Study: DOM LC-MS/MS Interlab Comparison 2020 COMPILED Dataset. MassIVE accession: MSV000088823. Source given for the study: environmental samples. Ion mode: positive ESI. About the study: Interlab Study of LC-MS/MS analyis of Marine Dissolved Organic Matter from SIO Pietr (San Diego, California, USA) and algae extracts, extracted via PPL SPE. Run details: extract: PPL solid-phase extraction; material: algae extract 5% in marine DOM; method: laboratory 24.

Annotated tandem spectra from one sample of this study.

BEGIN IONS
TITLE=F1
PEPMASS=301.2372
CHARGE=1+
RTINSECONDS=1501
301.237 100 C17H33O4+ (precursor)
205.195 58 C15H25+ loss of C2H8O4
223.206 36 C15H27O+ loss of C2H6O3
215.015 35
135.117 34 C10H15+
109.101 29 C8H13+
95.086 23 C7H11+
121.101 22 C9H13+
123.117 20 C9H15+
81.070 19 C6H9+
83.086 19 C6H11+
287.222 19 C16H31O4+ loss of CH2
149.133 19 C11H17+
251.201 17 C16H27O2+ loss of CH6O2
END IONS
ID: Composition C17H33O4+; not identified further. Confidence 1.00.

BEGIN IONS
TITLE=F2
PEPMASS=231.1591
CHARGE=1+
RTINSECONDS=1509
217.144 100 C11H21O4+ loss of CH2
139.112 97 C9H15O+ loss of C3H8O3
121.101 73 C9H13+
218.145 58
153.127 34 C10H17O+ loss of C2H6O3
135.117 30 C10H15+ loss of C2H8O4
187.221 27
217.154 24
153.984 21
86.053 19
157.835 19
151.954 17
END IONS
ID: C12H23O4+; most likely C12H22O4 as [M+H]+. No structure assigned. Confidence 0.98.
Structure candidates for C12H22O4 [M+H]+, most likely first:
Dodecanedioic acid, O=C(O)CCCCCCCCCCC(=O)O, p=7%
11-methoxy-11-oxoundecanoic acid, COC(=O)CCCCCCCCCC(=O)O, p=6%
other, p=87%

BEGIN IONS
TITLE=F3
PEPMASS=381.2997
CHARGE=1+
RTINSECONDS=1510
381.300 100 C23H41O4+ (precursor)
95.086 23 C7H11+
69.070 19 C5H9+
83.086 19 C6H11+
81.070 17 C6H9+
97.101 17 C7H13+
265.253 16 C18H33O+
121.101 14 C9H13+
109.101 13 C8H13+
67.054 9 C5H7+
135.117 8 C10H15+
215.923 8
149.133 8 C11H17+
247.242 7 C18H31+
END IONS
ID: Composition C23H41O4+; not identified further. Likely class: Glycerolipids. Confidence 1.00.

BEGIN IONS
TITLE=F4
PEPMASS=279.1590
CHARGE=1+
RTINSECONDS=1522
149.023 100 C8H5O3+
217.129 18
279.157 10 C16H23O4+ (precursor)
123.117 7 C9H15+
229.195 6
139.861 5
155.123 5
135.171 5
95.085 5 C7H11+
89.089 5
258.260 5
81.070 5 C6H9+
52.956 5
END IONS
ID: C16H23O4+; most likely C16H22O4 as [M+H]+. No structure assigned. Confidence 0.93.
Structure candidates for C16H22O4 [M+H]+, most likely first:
Dibutyl phthalate, CCCCOC(=O)c1ccccc1C(=O)OCCCC, p=11%
Octyl hydrogen phthalate, CCCCCCCCOC(=O)c1ccccc1C(=O)O, p=5%
Diisobutyl phthalate, CC(C)COC(=O)c1ccccc1C(=O)OCC(C)C, p=3%
other, p=81%

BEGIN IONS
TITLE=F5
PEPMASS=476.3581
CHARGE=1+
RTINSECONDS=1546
381.300 100 C23H41O4+ loss of C2H9NO3
117.055 48 C5H9O3+
216.752 23
159.065 15 C7H11O4+
339.289 14 C21H39O3+
265.253 12 C18H33O+
304.179 9
121.101 8 C9H13+
150.122 7
179.111 7
62.016 7
144.070 7
83.029 6
END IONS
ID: C25H50NO7+; most likely C25H46O7 as [M+NH4]+. No structure assigned. Confidence 0.99.

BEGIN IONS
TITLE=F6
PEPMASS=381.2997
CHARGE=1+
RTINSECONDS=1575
381.300 100 C23H41O4+ (precursor)
265.253 20 C18H33O+
95.086 16 C7H11+
83.086 15 C6H11+
109.101 14 C8H13+
81.070 13 C6H9+
97.101 12 C7H13+
121.101 10 C9H13+
69.070 9 C5H9+
67.054 9 C5H7+
149.133 7 C11H17+
135.117 6 C10H15+
55.055 5 C4H7+
111.117 5 C8H15+
END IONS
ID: Composition C23H41O4+; not identified further. Likely class: Glycerolipids. Confidence 1.00.

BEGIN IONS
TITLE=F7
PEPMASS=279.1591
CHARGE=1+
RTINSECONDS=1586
149.023 100 C8H5O3+
279.157 10 C16H23O4+ (precursor)
265.811 5
57.070 5 C4H9+
233.213 4
144.945 4
151.015 4
83.114 4
91.867 4
62.990 4
67.914 3
52.033 3
END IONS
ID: C16H23O4+; most likely C16H22O4 as [M+H]+. No structure assigned. Likely class: Benzene and substituted derivatives. Confidence 0.97.
Structure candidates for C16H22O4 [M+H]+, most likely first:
Diisobutyl phthalate, CC(C)COC(=O)c1ccccc1C(=O)OCC(C)C, p=29%
Dibutyl phthalate, CCCCOC(=O)c1ccccc1C(=O)OCCCC, p=17%
other, p=54%

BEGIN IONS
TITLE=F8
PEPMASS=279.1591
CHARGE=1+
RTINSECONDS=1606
149.023 100 C8H5O3+
279.157 13 C16H23O4+ (precursor)
81.070 5 C6H9+
106.975 5
148.168 5
END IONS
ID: C16H23O4+; most likely C16H22O4 as [M+H]+. No structure assigned. Likely class: Benzene and substituted derivatives. Confidence 0.92.
Structure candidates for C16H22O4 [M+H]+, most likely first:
Dibutyl phthalate, CCCCOC(=O)c1ccccc1C(=O)OCCCC, p=26%
Diisobutyl phthalate, CC(C)COC(=O)c1ccccc1C(=O)OCC(C)C, p=6%
Octyl hydrogen phthalate, CCCCCCCCOC(=O)c1ccccc1C(=O)O, p=5%
other, p=63%

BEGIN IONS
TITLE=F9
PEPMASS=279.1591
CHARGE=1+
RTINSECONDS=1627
149.023 100 C8H5O3+
217.235 18
279.157 16 C16H23O4+ (precursor)
57.070 8 C4H9+
138.000 5
91.002 5 C2H3O4+
155.146 5
END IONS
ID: C16H23O4+; most likely C16H22O4 as [M+H]+. No structure assigned. Likely class: Benzene and substituted derivatives. Confidence 0.97.
Structure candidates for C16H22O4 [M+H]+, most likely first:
Dibutyl phthalate, CCCCOC(=O)c1ccccc1C(=O)OCCCC, p=30%
Diisobutyl phthalate, CC(C)COC(=O)c1ccccc1C(=O)OCC(C)C, p=15%
other, p=55%

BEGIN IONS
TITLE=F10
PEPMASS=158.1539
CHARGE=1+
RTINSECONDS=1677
158.154 100 C9H20NO+ (precursor)
102.091 13 C5H12NO+ loss of C4H8
107.855 5
91.941 5
END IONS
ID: C9H20NO+; most likely C9H19NO as [M+H]+. No structure assigned. Confidence 0.90.

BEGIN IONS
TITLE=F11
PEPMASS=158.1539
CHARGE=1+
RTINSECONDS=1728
158.154 100 C9H20NO+ (precursor)
102.091 16 C5H12NO+ loss of C4H8
57.070 5 C4H9+
END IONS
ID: C9H20NO+; most likely C9H19NO as [M+H]+. No structure assigned. Confidence 0.98.

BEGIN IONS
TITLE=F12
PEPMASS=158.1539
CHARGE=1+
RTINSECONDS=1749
158.154 100 C9H20NO+ (precursor)
102.091 18 C5H12NO+ loss of C4H8
121.892 4
72.011 4
END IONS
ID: C9H20NO+; most likely C9H19NO as [M+H]+. No structure assigned. Confidence 0.91.
